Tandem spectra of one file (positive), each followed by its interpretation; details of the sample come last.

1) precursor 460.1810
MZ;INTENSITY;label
85.027;7.9;
117.068;4.4;C9H9+
129.056;4.7;
134.059;72.3;C8H8NO+
135.062;4.4;
147.065;7.0;C6H11O4+
152.069;100.0;C8H10NO2+
153.073;7.7;
159.117;22.9;
160.119;5.9;
161.126;4.4;
181.047;11.8;C9H9O4+
457.243;34.3;
458.240;11.7;
Call: C20H30NO11+; most likely C20H29NO11 as [M+H]+. No structure assigned. (p = 0.95). It comes off at 2.3 min.

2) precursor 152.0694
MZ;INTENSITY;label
97.008;5.5;
106.062;6.1;
134.059;100.0;C8H8NO+ (loss of H2O)
135.096;9.1;
137.052;9.4;
152.070;60.5;C8H10NO2+ (precursor)
Call: C8H10NO2+; most likely C8H9NO2 as [M+H]+. No structure assigned. (p = 0.97). It comes off at 2.2 min.
Ranked candidates for C8H9NO2 [M+H]+: N-Methylanthranilic Acid, CNc1ccccc1C(=O)O 0.37 | 2-Amino-3-methylbenzoic acid, Cc1cccc(C(=O)O)c1N 0.03 | 4-Aminophenylacetic acid, Nc1ccc(CC(=O)O)cc1 0.03 | other 0.57

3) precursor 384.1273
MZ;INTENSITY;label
85.028;4.3;C4H5O2+
161.044;7.1;
189.041;11.4;C10H7NO3+•
191.128;8.1;
203.070;15.9;C12H11O3+
205.085;4.5;C12H13O3+
207.137;7.1;C13H19O2+
221.079;6.2;C12H13O4+
222.075;100.0;C11H12NO4+
223.078;14.3;
223.133;4.0;
225.150;6.8;
384.128;44.7;C17H22NO9+ (precursor)
Call: C17H22NO9+; most likely C17H21NO9 as [M+H]+. No structure assigned. (p = 0.93). It comes off at 2.3 min.

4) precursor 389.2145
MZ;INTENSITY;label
121.063;6.6;
121.100;10.9;C9H13+
123.078;7.0;
135.078;5.6;
135.116;6.0;C10H15+
149.096;19.7;C10H13O+
149.130;4.8;
151.111;10.7;C10H15O+
163.148;6.7;C12H19+
189.128;8.7;
191.143;24.0;C13H19O+
207.137;32.4;C13H19O2+
208.139;5.3;
209.118;7.4;
209.152;100.0;C13H21O2+
210.155;10.9;
225.146;13.0;C13H21O3+
226.149;6.0;
227.087;13.1;
227.162;27.7;C13H23O3+
371.153;4.5;
387.196;4.6;
Call: C19H33O8+; most likely C19H32O8 as [M+H]+. No structure assigned. (p = 0.91). It comes off at 2.1 min.

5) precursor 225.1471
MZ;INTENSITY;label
95.084;10.5;C7H11+
111.079;4.7;C7H11O+
119.081;5.1;
121.100;5.5;C9H13+
123.080;11.2;C8H11O+
137.132;6.3;
147.114;5.3;
161.130;12.5;
179.142;39.9;C12H19O+ (loss of CH2O2)
189.126;13.7;C13H17O+ (loss of 2 H2O)
207.137;100.0;C13H19O2+ (loss of H2O)
208.140;13.4;
225.147;90.8;C13H21O3+ (precursor)
Call: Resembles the [M+H]+ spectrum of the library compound (CC(C(=O)O)=C1CCC2(C)CCC(O)C(C)C2C1=O, m/z 267.1591); the precursor differs by -C2H2O. (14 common, 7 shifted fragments) Ion C13H21O3+, neutral C13H20O3. The formula is firmer than the structure. It comes off at 2.2 min.

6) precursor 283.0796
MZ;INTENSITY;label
85.027;4.7;
121.027;100.0;C7H5O2+
122.031;4.6;
127.039;6.1;C6H7O3+
139.039;6.7;
265.069;20.8;C13H13O6+ (loss of H2O)
283.080;18.6;C13H15O7+ (precursor)
Call: Ion formula C13H15O7+; adduct and structure open. (p = 1.00). It comes off at 2.2 min.

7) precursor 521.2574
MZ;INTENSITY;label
121.028;14.8;C7H5O2+
121.064;12.7;C8H9O+
123.080;4.6;C8H11O+
138.091;7.7;
149.094;13.9;C10H13O+
163.147;7.4;C12H19+
173.131;4.7;C13H17+
179.145;5.1;
189.126;7.4;C13H17O+
191.141;23.0;C13H19O+
207.137;28.1;C13H19O2+
208.141;4.6;
209.152;100.0;C13H21O2+
210.156;12.6;
223.096;21.3;C12H15O4+
225.147;28.3;C13H21O3+
227.163;46.4;C13H23O3+
228.168;7.1;
387.201;31.9;C19H31O8+
388.205;5.5;
389.212;7.3;C19H33O8+
519.240;5.6;
Call: C24H41O12+; most likely C24H40O12 as [M+H]+. No structure assigned. Likely class: Fatty Acyls. (p = 0.94). It comes off at 2.1 min.

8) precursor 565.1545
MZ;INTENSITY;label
147.042;7.2;
175.040;15.5;
207.063;54.7;
208.067;5.3;
283.059;27.9;C16H11O5+
284.066;11.5;C16H12O5+•
295.055;5.7;
309.079;6.8;C11H17O10+
313.069;82.9;C17H13O6+
314.075;19.4;
323.087;6.2;
337.067;16.7;C19H13O6+
361.068;6.0;
367.078;10.6;C20H15O7+
369.115;6.0;
379.081;11.7;
397.088;25.5;C21H17O8+
415.100;23.0;C21H19O9+
416.105;5.7;
433.111;69.8;C21H21O10+
434.116;13.7;
565.155;100.0;C26H29O14+ (precursor)
Call: Level 3: C26H28O14 | [M+H]+ | O=c1c(-c2ccc(O)cc2)coc2c(C3OC(CO)C(O)C(OC4OCC(O)C(O)C4O)C3O)c(O)cc(O)c12 or isomer Alternative with the same formula: Isovitexin 2''-O-arabinoside (O=c1cc(-c2ccc(O)cc2)oc2cc(O)c(C3OC(CO)C(O)C(O)C3OC3OCC(O)C(O)C3O)c(O)c12). It comes off at 2.3 min.

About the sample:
Source: Citrus sinensis
Acquired on: maXis 4G
Preparation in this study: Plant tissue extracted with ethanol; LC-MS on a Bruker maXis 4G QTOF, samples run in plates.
Material: Roots
Hlb disease rating: 3
Strain: Temple
Genotype: rootstock: Cleopatra Mandarin
Study: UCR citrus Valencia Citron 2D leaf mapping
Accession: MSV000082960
